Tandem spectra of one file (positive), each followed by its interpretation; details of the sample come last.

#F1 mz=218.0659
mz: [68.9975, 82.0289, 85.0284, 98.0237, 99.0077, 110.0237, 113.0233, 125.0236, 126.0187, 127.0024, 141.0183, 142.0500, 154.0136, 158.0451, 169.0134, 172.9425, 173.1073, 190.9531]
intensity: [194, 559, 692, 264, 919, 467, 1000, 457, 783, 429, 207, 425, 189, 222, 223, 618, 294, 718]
C8H12NO6+; most likely C8H11NO6 as [M+H]+. No structure assigned. (p = 0.88). RT = 0.9 min.
Peak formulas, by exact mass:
- 68.9975 = C3HO2+ loss of C5H11NO4
- 82.0289 = C4H4NO+ loss of C4H8O5
- 85.0284 = C4H5O2+ loss of C4H7NO4
- 98.0237 = C4H4NO2+ loss of C4H8O4
- 99.0077 = C4H3O3+ loss of C4H9NO3
- 110.0237 = C5H4NO2+ loss of C3H8O4
- 113.0233 = C5H5O3+ loss of C3H7NO3
- 125.0236 = C6H5O3+ loss of C2H7NO3
- 126.0187 = C5H4NO3+ loss of C3H8O3
- 127.0024 = C5H3O4+ loss of C3H9NO2
- 141.0183 = C6H5O4+ loss of C2H7NO2
- 142.0500 = C6H8NO3+ loss of C2H4O3
- 154.0136 = C6H4NO4+ loss of C2H8O2
- 158.0451 = C6H8NO4+ loss of C2H4O2
- 169.0134 = C7H5O5+ loss of CH7NO

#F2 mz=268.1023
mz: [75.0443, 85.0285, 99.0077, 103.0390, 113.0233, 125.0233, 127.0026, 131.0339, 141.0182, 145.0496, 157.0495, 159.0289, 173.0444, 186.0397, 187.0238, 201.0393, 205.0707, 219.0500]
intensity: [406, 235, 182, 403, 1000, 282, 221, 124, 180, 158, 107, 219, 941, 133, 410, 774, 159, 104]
C9H18NO8+; most likely C9H14O8 as [M+NH4]+. No structure assigned. (p = 0.98). RT = 0.9 min.
Peak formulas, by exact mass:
- 75.0443 = C3H7O2+ loss of C6H11NO6
- 85.0285 = C4H5O2+ loss of C5H13NO6
- 99.0077 = C4H3O3+ loss of C5H15NO5
- 103.0390 = C4H7O3+ loss of C5H11NO5
- 113.0233 = C5H5O3+ loss of C4H13NO5
- 125.0233 = C6H5O3+ loss of C3H13NO5
- 127.0026 = C5H3O4+ loss of C4H15NO4
- 131.0339 = C5H7O4+ loss of C4H11NO4
- 141.0182 = C6H5O4+ loss of C3H13NO4
- 145.0496 = C6H9O4+ loss of C3H9NO4
- 157.0495 = C7H9O4+ loss of C2H9NO4
- 159.0289 = C6H7O5+ loss of C3H11NO3
- 173.0444 = C7H9O5+ loss of C2H9NO3
- 186.0397 = C7H8NO5+ loss of C2H10O3
- 187.0238 = C7H7O6+ loss of C2H11NO2
- 201.0393 = C8H9O6+ loss of CH9NO2
- 205.0707 = C8H13O6+ loss of CH5NO2
- 219.0500 = C8H11O7+ loss of CH7NO

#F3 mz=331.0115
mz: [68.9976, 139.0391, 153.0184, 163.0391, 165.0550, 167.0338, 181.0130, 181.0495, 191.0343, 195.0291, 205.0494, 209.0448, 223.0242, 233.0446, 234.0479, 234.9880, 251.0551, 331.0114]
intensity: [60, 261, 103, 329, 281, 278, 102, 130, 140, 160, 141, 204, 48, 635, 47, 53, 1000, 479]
C12H11O9S+; most likely C12H10O9S as [M+H]+. No structure assigned. (p = 0.96). RT = 1.2 min.
Peak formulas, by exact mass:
- 68.9976 = C3HO2+
- 139.0391 = C7H7O3+ loss of C5H4O6S
- 153.0184 = C7H5O4+ loss of C5H6O5S
- 163.0391 = C9H7O3+ loss of C3H4O6S
- 165.0550 = C9H9O3+ loss of C3H2O6S
- 167.0338 = C8H7O4+ loss of C4H4O5S
- 181.0130 = C8H5O5+ loss of C4H6O4S
- 181.0495 = C9H9O4+ loss of C3H2O5S
- 191.0343 = C10H7O4+ loss of C2H4O5S
- 195.0291 = C9H7O5+ loss of C3H4O4S
- 205.0494 = C11H9O4+ loss of CH2O5S
- 209.0448 = C10H9O5+ loss of C2H2O4S
- 223.0242 = C10H7O6+ loss of C2H4O3S
- 233.0446 = C12H9O5+ loss of H2O4S
- 251.0551 = C12H11O6+ loss of SO3
- 331.0114 = C12H11O9S+ (precursor)
Possible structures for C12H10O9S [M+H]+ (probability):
- O=S(=O)(O)Oc1cc(O)c(-c2c(O)cc(O)cc2O)c(O)c1: 41%
- O=S(=O)(O)Oc1cc(O)cc(O)c1-c1c(O)cc(O)cc1O (in silico): 8%
- not listed: 51%

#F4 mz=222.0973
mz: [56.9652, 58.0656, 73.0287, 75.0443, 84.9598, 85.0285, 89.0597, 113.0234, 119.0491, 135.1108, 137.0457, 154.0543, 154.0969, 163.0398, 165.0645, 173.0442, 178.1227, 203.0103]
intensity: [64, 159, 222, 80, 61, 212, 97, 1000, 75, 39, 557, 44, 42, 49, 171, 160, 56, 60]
C8H16NO6+; most likely C8H12O6 as [M+NH4]+. No structure assigned. (p = 0.95). RT = 1.2 min.
Peak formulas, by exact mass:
- 73.0287 = C3H5O2+ loss of C5H11NO4
- 75.0443 = C3H7O2+ loss of C5H9NO4
- 85.0285 = C4H5O2+ loss of C4H11NO4
- 89.0597 = C4H9O2+ loss of C4H7NO4
- 113.0234 = C5H5O3+ loss of C3H11NO3
- 173.0442 = C7H9O5+ loss of CH7NO

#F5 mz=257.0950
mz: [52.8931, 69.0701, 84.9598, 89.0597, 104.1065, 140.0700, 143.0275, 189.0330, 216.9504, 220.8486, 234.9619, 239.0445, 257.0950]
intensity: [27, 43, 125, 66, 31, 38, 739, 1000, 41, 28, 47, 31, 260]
C11H17N2O3S+; most likely C11H16N2O3S as [M+H]+. No structure assigned. (p = 0.87). RT = 1.3 min.
Peak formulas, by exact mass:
- 69.0701 = C5H9+ loss of C6H8N2O3S
- 143.0275 = C5H7N2OS+ loss of C6H10O2
- 189.0330 = C6H9N2O3S+ loss of C5H8
- 257.0950 = C11H17N2O3S+ (precursor)

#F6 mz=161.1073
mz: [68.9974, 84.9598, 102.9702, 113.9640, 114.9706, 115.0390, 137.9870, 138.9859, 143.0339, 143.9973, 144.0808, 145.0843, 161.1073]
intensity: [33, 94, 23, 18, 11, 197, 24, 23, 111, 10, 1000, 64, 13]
C10H13N2+; most likely C10H12N2 as [M+H]+. No structure assigned. Class: Indoles and derivatives. (p = 0.94). RT = 1.3 min.
Peak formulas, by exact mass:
- 144.0808 = C10H10N+ loss of NH3
- 161.1073 = C10H13N2+ (precursor)
Possible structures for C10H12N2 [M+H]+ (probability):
- Tryptamine, NCCc1c[nH]c2ccccc12: 19%
- Anatabine, C1=CCC(c2cccnc2)NC1: 6%
- not listed: 75%

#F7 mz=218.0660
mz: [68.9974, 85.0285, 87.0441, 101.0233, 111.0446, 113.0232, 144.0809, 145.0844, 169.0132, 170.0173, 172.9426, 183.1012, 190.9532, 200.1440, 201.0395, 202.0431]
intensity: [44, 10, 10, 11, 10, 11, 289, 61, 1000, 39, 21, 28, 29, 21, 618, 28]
C8H12NO6+; most likely C8H8O6 as [M+NH4]+. No structure assigned. (p = 0.91). RT = 1.4 min.
Peak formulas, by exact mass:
- 68.9974 = C3HO2+ loss of C5H11NO4
- 169.0132 = C7H5O5+ loss of CH7NO
- 201.0395 = C8H9O6+ loss of NH3

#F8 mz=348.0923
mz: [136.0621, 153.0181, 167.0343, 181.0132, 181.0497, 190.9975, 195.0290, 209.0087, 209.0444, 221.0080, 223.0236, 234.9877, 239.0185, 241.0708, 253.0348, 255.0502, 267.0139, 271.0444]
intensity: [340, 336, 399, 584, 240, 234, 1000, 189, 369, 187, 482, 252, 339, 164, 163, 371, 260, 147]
Ion formula probably C13H18NO10+. (p = 0.80). RT = 1.6 min.
Peak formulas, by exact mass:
- 153.0181 = C7H5O4+ loss of C6H13NO6
- 167.0343 = C8H7O4+ loss of C5H11NO6
- 181.0132 = C8H5O5+ loss of C5H13NO5
- 181.0497 = C9H9O4+ loss of C4H9NO6
- 195.0290 = C9H7O5+ loss of C4H11NO5
- 209.0444 = C10H9O5+ loss of C3H9NO5
- 223.0236 = C10H7O6+ loss of C3H11NO4
- 239.0185 = C10H7O7+ loss of C3H11NO3
- 241.0708 = C11H13O6+ loss of C2H5NO4
- 253.0348 = C11H9O7+ loss of C2H9NO3
- 255.0502 = C11H11O7+ loss of C2H7NO3
- 267.0139 = C11H7O8+ loss of C2H11NO2
- 271.0444 = C11H11O8+ loss of C2H7NO2

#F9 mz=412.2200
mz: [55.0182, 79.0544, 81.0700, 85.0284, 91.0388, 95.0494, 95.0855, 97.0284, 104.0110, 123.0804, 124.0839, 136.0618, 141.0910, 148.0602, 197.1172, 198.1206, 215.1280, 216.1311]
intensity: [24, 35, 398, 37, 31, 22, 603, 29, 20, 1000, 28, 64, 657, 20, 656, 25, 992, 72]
Composition C17H34NO10+; not identified further. (p = 0.99). RT = 1.6 min.
Peak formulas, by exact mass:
- 81.0700 = C6H9+
- 95.0855 = C7H11+
- 123.0804 = C8H11O+
- 141.0910 = C8H13O2+
- 197.1172 = C11H17O3+
- 215.1280 = C11H19O4+ loss of C6H15NO6

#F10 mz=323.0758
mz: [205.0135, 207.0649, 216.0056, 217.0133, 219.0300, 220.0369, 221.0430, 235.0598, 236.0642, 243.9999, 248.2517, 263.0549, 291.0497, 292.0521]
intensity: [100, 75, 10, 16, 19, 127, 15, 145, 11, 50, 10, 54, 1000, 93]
Ion formula probably C15H15O8+. (p = 0.84). RT = 1.6 min.
Peak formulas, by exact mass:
- 207.0649 = C11H11O4+ loss of C4H4O4
- 220.0369 = C11H8O5+•
- 235.0598 = C12H11O5+ loss of C3H4O3
- 263.0549 = C13H11O6+ loss of C2H4O2
- 291.0497 = C14H11O7+ loss of CH4O

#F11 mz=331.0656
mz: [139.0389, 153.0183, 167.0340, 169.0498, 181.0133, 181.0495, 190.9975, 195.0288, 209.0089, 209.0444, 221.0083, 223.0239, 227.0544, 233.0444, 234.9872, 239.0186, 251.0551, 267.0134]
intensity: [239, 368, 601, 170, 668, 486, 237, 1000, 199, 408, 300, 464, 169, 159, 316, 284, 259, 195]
Composition C13H15O10+; not identified further. (p = 0.96). RT = 1.7 min.
Peak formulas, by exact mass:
- 139.0389 = C7H7O3+ loss of C6H8O7
- 153.0183 = C7H5O4+ loss of C6H10O6
- 167.0340 = C8H7O4+ loss of C5H8O6
- 169.0498 = C8H9O4+ loss of C5H6O6
- 181.0133 = C8H5O5+ loss of C5H10O5
- 181.0495 = C9H9O4+ loss of C4H6O6
- 195.0288 = C9H7O5+ loss of C4H8O5
- 209.0089 = C9H5O6+ loss of C4H10O4
- 209.0444 = C10H9O5+ loss of C3H6O5
- 223.0239 = C10H7O6+ loss of C3H8O4
- 227.0544 = C10H11O6+ loss of C3H4O4
- 233.0444 = C12H9O5+ loss of CH6O5
- 239.0186 = C10H7O7+ loss of C3H8O3
- 251.0551 = C12H11O6+ loss of CH4O4
- 267.0134 = C11H7O8+ loss of C2H8O2

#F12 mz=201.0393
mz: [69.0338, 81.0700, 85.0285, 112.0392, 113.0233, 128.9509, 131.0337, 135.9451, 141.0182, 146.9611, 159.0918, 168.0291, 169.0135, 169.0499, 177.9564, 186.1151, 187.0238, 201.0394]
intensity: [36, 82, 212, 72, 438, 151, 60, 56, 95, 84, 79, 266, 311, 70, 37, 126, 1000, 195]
C8H9O6+; most likely C8H8O6 as [M+H]+. No structure assigned. (p = 0.95). RT = 1.7 min.
Peak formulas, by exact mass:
- 85.0285 = C4H5O2+ loss of C4H4O4
- 113.0233 = C5H5O3+ loss of C3H4O3
- 131.0337 = C5H7O4+ loss of C3H2O2
- 141.0182 = C6H5O4+ loss of C2H4O2
- 169.0135 = C7H5O5+ loss of CH4O
- 187.0238 = C7H7O6+ loss of CH2
- 201.0394 = C8H9O6+ (precursor)

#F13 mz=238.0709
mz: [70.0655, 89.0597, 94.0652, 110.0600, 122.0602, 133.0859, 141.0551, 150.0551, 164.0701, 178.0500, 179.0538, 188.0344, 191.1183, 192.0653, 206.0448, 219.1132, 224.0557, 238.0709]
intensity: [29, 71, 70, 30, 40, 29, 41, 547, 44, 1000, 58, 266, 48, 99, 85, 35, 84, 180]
C11H12NO5+; most likely C11H11NO5 as [M+H]+. No structure assigned. (p = 0.81). RT = 1.7 min.
Peak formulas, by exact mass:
- 94.0652 = C6H8N+ loss of C5H4O5
- 122.0602 = C7H8NO+ loss of C4H4O4
- 141.0551 = C7H9O3+ loss of C4H3NO2
- 150.0551 = C8H8NO2+ loss of C3H4O3
- 164.0701 = C9H10NO2+ loss of C2H2O3
- 178.0500 = C9H8NO3+ loss of C2H4O2
- 188.0344 = C10H6NO3+ loss of CH6O2
- 192.0653 = C10H10NO3+ loss of CH2O2
- 206.0448 = C10H8NO4+ loss of CH4O
- 224.0557 = C10H10NO5+ loss of CH2
- 238.0709 = C11H12NO5+ (precursor)
Possible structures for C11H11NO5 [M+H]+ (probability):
- methyl (Z)-3-(3,4-dihydroxyphenyl)-2-formamidoacrylate, COC(=O)C(=Cc1ccc(O)c(O)c1)NC=O: 7%
- methyl 7-methoxy-3-oxo-4H-1,4-benzoxazine-5-carboxylate, COC(=O)c1cc(OC)cc2c1NC(=O)CO2: 5%
- not listed: 88%

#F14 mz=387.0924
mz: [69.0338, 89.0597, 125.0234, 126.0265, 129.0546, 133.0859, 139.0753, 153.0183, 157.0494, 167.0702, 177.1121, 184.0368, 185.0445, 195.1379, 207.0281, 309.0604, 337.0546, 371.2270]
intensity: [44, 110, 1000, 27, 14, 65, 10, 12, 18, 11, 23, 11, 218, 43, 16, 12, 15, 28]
Formula only (level 4): ion C16H19O11+; adduct uncertain. RT = 1.8 min.
Peak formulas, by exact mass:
- 69.0338 = C4H5O+
- 89.0597 = C4H9O2+
- 125.0234 = C6H5O3+
- 133.0859 = C6H13O3+
- 185.0445 = C8H9O5+

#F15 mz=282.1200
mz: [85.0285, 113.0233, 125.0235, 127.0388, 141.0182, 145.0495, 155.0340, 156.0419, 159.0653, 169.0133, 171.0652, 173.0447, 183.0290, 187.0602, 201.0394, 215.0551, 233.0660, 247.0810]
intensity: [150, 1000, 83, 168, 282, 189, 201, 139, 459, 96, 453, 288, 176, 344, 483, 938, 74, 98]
C10H20NO8+; most likely C10H16O8 as [M+NH4]+. No structure assigned. (p = 0.99). RT = 1.8 min.
Peak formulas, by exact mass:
- 85.0285 = C4H5O2+ loss of C6H15NO6
- 113.0233 = C5H5O3+ loss of C5H15NO5
- 125.0235 = C6H5O3+ loss of C4H15NO5
- 127.0388 = C6H7O3+ loss of C4H13NO5
- 141.0182 = C6H5O4+ loss of C4H15NO4
- 145.0495 = C6H9O4+ loss of C4H11NO4
- 155.0340 = C7H7O4+ loss of C3H13NO4
- 156.0419 = C7H8O4+•
- 159.0653 = C7H11O4+ loss of C3H9NO4
- 169.0133 = C7H5O5+ loss of C3H15NO3
- 171.0652 = C8H11O4+ loss of C2H9NO4
- 173.0447 = C7H9O5+ loss of C3H11NO3
- 183.0290 = C8H7O5+ loss of C2H13NO3
- 187.0602 = C8H11O5+ loss of C2H9NO3
- 201.0394 = C8H9O6+ loss of C2H11NO2
- 215.0551 = C9H11O6+ loss of CH9NO2
- 233.0660 = C9H13O7+ loss of CH7NO
- 247.0810 = C10H15O7+ loss of H2O + NH3

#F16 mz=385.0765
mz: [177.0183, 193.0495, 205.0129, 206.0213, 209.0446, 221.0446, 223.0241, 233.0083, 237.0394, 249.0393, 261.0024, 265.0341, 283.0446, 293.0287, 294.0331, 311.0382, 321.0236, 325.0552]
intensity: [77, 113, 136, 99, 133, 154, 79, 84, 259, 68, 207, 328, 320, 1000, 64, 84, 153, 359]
Ion formula probably C16H17O11+. (p = 0.59). RT = 1.9 min.
Peak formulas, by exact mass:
- 177.0183 = C9H5O4+
- 193.0495 = C10H9O4+ loss of C6H8O7
- 209.0446 = C10H9O5+ loss of C6H8O6
- 221.0446 = C11H9O5+ loss of C5H8O6
- 223.0241 = C10H7O6+ loss of C6H10O5
- 237.0394 = C11H9O6+ loss of C5H8O5
- 249.0393 = C12H9O6+ loss of C4H8O5
- 265.0341 = C12H9O7+ loss of C4H8O4
- 283.0446 = C12H11O8+ loss of C4H6O3
- 293.0287 = C13H9O8+ loss of C3H8O3
- 311.0382 = C13H11O9+ loss of C3H6O2
- 321.0236 = C14H9O9+ loss of C2H8O2
- 325.0552 = C14H13O9+ loss of C2H4O2

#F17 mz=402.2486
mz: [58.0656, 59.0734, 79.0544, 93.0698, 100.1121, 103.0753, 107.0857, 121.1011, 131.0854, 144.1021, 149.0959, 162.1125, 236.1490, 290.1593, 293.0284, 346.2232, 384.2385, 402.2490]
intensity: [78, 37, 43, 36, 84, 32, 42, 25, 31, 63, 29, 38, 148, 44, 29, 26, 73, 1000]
Ion formula probably C20H36NO7+. (p = 0.70). RT = 2.0 min.
Peak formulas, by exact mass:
- 58.0656 = C3H8N+
- 79.0544 = C6H7+
- 93.0698 = C7H9+
- 100.1121 = C6H14N+
- 103.0753 = C5H11O2+
- 107.0857 = C8H11+
- 121.1011 = C9H13+
- 131.0854 = C10H11+
- 144.1021 = C7H14NO2+
- 149.0959 = C10H13O+
- 162.1125 = C7H16NO3+
- 236.1490 = C10H22NO5+ loss of C10H14O2
- 290.1593 = C13H24NO6+ loss of C7H12O
- 346.2232 = C17H32NO6+ loss of C3H4O
- 384.2385 = C20H34NO6+ loss of H2O
- 402.2490 = C20H36NO7+ (precursor)

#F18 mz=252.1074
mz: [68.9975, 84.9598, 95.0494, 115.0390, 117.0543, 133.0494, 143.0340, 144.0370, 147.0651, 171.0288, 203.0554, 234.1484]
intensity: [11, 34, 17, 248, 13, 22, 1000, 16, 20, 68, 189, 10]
C9H18NO7+; most likely C9H14O7 as [M+NH4]+. No structure assigned. (p = 1.00). RT = 2.0 min.
Peak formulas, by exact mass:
- 115.0390 = C5H7O3+ loss of C4H11NO4
- 143.0340 = C6H7O4+ loss of C3H11NO3
- 171.0288 = C7H7O5+ loss of C2H11NO2
- 203.0554 = C8H11O6+ loss of CH7NO
Possible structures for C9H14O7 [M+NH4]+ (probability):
- Trimethyl citrate, COC(=O)CC(O)(CC(=O)OC)C(=O)OC: 18%
- COC(=O)CC(OC)(C(=O)OC)C(=O)OC (in silico): 12%
- trimethyl 2-methoxyethane-1,1,2-tricarboxylate, COC(=O)C(OC)C(C(=O)OC)C(=O)OC: 5%
- 3-hydroxy-6-methoxy-3-methoxycarbonyl-6-oxohexanoic acid, COC(=O)CCC(O)(CC(=O)O)C(=O)OC: 4%
- not listed: 61%

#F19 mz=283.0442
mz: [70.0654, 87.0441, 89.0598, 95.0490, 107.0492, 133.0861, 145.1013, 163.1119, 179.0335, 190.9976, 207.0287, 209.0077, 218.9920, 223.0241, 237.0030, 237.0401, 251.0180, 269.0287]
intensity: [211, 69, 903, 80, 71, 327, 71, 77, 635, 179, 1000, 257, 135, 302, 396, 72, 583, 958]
Precursor ion composition C12H11O8+; no structure assigned. RT = 2.1 min.
Peak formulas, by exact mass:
- 87.0441 = C4H7O2+ loss of C8H4O6
- 95.0490 = C6H7O+ loss of C6H4O7
- 107.0492 = C7H7O+ loss of C5H4O7
- 179.0335 = C9H7O4+ loss of C3H4O4
- 207.0287 = C10H7O5+ loss of C2H4O3
- 209.0077 = C9H5O6+ loss of C3H6O2
- 223.0241 = C10H7O6+ loss of C2H4O2
- 237.0401 = C11H9O6+ loss of CH2O2
- 251.0180 = C11H7O7+ loss of CH4O
- 269.0287 = C11H9O8+ loss of CH2

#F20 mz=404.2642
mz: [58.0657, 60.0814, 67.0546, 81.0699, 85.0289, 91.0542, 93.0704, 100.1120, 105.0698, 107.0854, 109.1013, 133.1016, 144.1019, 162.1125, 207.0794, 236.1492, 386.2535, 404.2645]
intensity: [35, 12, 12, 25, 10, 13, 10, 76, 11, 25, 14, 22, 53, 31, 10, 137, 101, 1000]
Level 4: C20H37NO7 | [M+H]+. RT = 2.1 min.
Peak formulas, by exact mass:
- 58.0657 = C3H8N+
- 60.0814 = C3H10N+
- 67.0546 = C5H7+
- 81.0699 = C6H9+
- 85.0289 = C4H5O2+
- 91.0542 = C7H7+
- 93.0704 = C7H9+
- 100.1120 = C6H14N+
- 105.0698 = C8H9+
- 107.0854 = C8H11+
- 109.1013 = C8H13+
- 133.1016 = C10H13+
- 144.1019 = C7H14NO2+
- 162.1125 = C7H16NO3+
- 207.0794 = C15H11O+ loss of C5H27NO6
- 236.1492 = C10H22NO5+ loss of C10H16O2
- 386.2535 = C20H36NO6+ loss of H2O
- 404.2645 = C20H38NO7+ (precursor)

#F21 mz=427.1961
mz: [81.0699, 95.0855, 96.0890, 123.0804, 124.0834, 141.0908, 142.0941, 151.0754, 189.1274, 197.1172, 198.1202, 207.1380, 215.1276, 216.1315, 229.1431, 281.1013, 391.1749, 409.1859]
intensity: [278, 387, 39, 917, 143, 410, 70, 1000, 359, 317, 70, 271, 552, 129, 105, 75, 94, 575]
Ion formula probably C21H31O9+. (p = 0.59). RT = 2.2 min.
Peak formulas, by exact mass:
- 81.0699 = C6H9+
- 95.0855 = C7H11+
- 123.0804 = C8H11O+
- 141.0908 = C8H13O2+
- 151.0754 = C9H11O2+
- 189.1274 = C13H17O+
- 197.1172 = C11H17O3+
- 207.1380 = C13H19O2+
- 215.1276 = C11H19O4+
- 229.1431 = C12H21O4+ loss of C9H10O5
- 281.1013 = C14H17O6+ loss of C7H14O3
- 391.1749 = C21H27O7+ loss of 2 H2O
- 409.1859 = C21H29O8+ loss of H2O
Possible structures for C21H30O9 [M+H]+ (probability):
- gamma-CEHC Glc, Cc1c(OC2OC(CO)C(O)C(O)C2O)cc2c(c1C)OC(C)(CCC(=O)O)CC2: 14%
- CC(=CCCC(C)c1cc(OC2OC(CO)C(O)C(O)C2O)c(O)cc1C)C(=O)O: 9%
- not listed: 77%

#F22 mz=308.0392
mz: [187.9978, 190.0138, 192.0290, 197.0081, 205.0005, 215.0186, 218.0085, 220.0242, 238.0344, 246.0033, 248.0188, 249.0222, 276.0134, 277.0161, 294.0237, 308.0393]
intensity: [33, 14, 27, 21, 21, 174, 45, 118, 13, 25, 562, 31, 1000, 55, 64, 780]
Precursor ion composition C13H10NO8+; no structure assigned. RT = 2.2 min.
Peak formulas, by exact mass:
- 215.0186 = C8H7O7+ loss of C5H3NO
- 220.0242 = C10H6NO5+ loss of C3H4O3
- 248.0188 = C11H6NO6+ loss of C2H4O2
- 294.0237 = C12H8NO8+ loss of CH2
- 308.0393 = C13H10NO8+ (precursor)

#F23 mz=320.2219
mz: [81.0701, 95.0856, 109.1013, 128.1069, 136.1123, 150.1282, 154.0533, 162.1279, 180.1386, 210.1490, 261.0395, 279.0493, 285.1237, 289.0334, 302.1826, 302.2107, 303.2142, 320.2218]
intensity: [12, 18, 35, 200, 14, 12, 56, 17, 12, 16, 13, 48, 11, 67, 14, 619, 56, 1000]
C19H30NO3+; most likely C19H29NO3 as [M+H]+. No structure assigned. (p = 0.82). RT = 2.3 min.
Peak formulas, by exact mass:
- 109.1013 = C8H13+
- 128.1069 = C7H14NO+ loss of C12H16O2
- 302.2107 = C19H28NO2+ loss of H2O
- 320.2218 = C19H30NO3+ (precursor)

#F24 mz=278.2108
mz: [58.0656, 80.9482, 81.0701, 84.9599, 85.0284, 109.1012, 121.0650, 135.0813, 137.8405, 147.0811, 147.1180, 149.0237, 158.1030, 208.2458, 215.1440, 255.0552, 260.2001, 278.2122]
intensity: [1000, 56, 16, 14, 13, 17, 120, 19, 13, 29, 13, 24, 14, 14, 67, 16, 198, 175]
Neutral formula C17H27NO2 ([M+H]+); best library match Venlafaxine, SMILES COc1ccc(C(CN(C)C)C2(O)CCCCC2)cc1. The isomer Zenidolol (Cc1ccc(OCC(O)C(C)NC(C)C)c2c1CCC2) fits about as well. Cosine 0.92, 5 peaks. RT = 2.4 min.
Peak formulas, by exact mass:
- 58.0656 = C3H8N+
- 121.0650 = C8H9O+ loss of C9H19NO
- 147.0811 = C10H11O+ loss of C7H17NO
- 215.1440 = C15H19O+ loss of C2H9NO
- 260.2001 = C17H26NO+ loss of H2O
- 278.2122 = C17H28NO2+ (precursor)

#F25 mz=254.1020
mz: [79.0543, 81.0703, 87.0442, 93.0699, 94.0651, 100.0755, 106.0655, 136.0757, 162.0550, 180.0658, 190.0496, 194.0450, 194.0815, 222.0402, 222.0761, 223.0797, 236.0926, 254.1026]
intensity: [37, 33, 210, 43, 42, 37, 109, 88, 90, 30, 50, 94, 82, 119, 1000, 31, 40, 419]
Composition C12H16NO5+; not identified further. (p = 0.99). RT = 2.5 min.
Peak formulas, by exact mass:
- 87.0442 = C4H7O2+ loss of C8H9NO3
- 93.0699 = C7H9+ loss of C5H7NO5
- 94.0651 = C6H8N+ loss of C6H8O5
- 106.0655 = C7H8N+ loss of C5H8O5
- 136.0757 = C8H10NO+ loss of C4H6O4
- 162.0550 = C9H8NO2+ loss of C3H8O3
- 190.0496 = C10H8NO3+ loss of C2H8O2
- 194.0450 = C9H8NO4+ loss of C3H8O
- 194.0815 = C10H12NO3+ loss of C2H4O2
- 222.0761 = C11H12NO4+ loss of CH4O
- 236.0926 = C12H14NO4+ loss of H2O
- 254.1026 = C12H16NO5+ (precursor)

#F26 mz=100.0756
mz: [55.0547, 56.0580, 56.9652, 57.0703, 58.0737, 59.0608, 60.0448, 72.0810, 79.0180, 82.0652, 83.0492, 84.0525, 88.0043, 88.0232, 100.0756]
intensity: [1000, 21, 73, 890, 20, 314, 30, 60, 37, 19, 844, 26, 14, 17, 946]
Composition C5H10NO+; not identified further. (p = 1.00). RT = 2.5 min.
Peak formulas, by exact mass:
- 55.0547 = C4H7+ loss of CH3NO
- 57.0703 = C4H9+ loss of HNCO
- 72.0810 = C4H10N+ loss of CO
- 83.0492 = C5H7O+ loss of NH3
- 100.0756 = C5H10NO+ (precursor)

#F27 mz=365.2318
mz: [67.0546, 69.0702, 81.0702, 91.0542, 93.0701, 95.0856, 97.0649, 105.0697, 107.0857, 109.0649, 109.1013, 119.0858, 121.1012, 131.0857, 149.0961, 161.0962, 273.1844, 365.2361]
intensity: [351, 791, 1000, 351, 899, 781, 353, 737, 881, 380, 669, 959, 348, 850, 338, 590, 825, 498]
Composition C21H33O5+; not identified further. (p = 1.00). RT = 2.5 min.
Peak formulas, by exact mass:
- 67.0546 = C5H7+
- 69.0702 = C5H9+
- 81.0702 = C6H9+
- 91.0542 = C7H7+
- 93.0701 = C7H9+
- 95.0856 = C7H11+
- 97.0649 = C6H9O+
- 105.0697 = C8H9+
- 107.0857 = C8H11+
- 109.0649 = C7H9O+
- 109.1013 = C8H13+
- 119.0858 = C9H11+
- 121.1012 = C9H13+
- 131.0857 = C10H11+
- 149.0961 = C10H13O+
- 161.0962 = C11H13O+
- 273.1844 = C18H25O2+ loss of C3H8O3
- 365.2361 = C21H33O5+ (precursor)

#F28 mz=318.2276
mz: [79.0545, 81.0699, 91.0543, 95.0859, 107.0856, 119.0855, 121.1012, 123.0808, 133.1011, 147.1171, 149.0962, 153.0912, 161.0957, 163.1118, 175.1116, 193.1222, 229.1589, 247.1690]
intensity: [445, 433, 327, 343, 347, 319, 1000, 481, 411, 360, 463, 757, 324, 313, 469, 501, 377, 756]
C16H32NO5+; most likely C16H28O5 as [M+NH4]+. No structure assigned. (p = 0.94). RT = 2.5 min.
Peak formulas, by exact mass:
- 79.0545 = C6H7+
- 81.0699 = C6H9+
- 91.0543 = C7H7+
- 95.0859 = C7H11+
- 107.0856 = C8H11+
- 119.0855 = C9H11+ loss of C7H21NO5
- 121.1012 = C9H13+ loss of C7H19NO5
- 123.0808 = C8H11O+ loss of C8H21NO4
- 133.1011 = C10H13+ loss of C6H19NO5
- 147.1171 = C11H15+ loss of C5H17NO5
- 149.0962 = C10H13O+ loss of C6H19NO4
- 153.0912 = C9H13O2+ loss of C7H19NO3
- 161.0957 = C11H13O+ loss of C5H19NO4
- 163.1118 = C11H15O+ loss of C5H17NO4
- 229.1589 = C16H21O+ loss of H11NO4
- 247.1690 = C16H23O2+ loss of H9NO3

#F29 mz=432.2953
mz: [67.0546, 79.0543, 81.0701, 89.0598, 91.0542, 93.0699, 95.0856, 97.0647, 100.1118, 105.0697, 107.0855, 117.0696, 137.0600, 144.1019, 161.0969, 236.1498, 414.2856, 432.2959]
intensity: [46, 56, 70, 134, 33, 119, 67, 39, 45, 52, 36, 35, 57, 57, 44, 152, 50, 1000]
Ion formula probably C22H42NO7+. (p = 0.61). RT = 2.5 min.
Peak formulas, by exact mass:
- 67.0546 = C5H7+
- 79.0543 = C6H7+
- 81.0701 = C6H9+
- 89.0598 = C4H9O2+
- 91.0542 = C7H7+
- 93.0699 = C7H9+
- 95.0856 = C7H11+
- 97.0647 = C6H9O+
- 100.1118 = C6H14N+
- 105.0697 = C8H9+
- 107.0855 = C8H11+
- 117.0696 = C9H9+
- 137.0600 = C8H9O2+
- 144.1019 = C7H14NO2+
- 161.0969 = C11H13O+
- 236.1498 = C10H22NO5+ loss of C12H20O2
- 414.2856 = C22H40NO6+ loss of H2O
- 432.2959 = C22H42NO7+ (precursor)

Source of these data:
Source given for the study: environmental samples
Mass spectrometer: Q Exactive
Preparation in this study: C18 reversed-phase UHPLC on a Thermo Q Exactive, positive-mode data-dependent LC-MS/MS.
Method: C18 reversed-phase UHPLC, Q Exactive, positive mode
Dataset: EMP 500 Metabolomics
Accession: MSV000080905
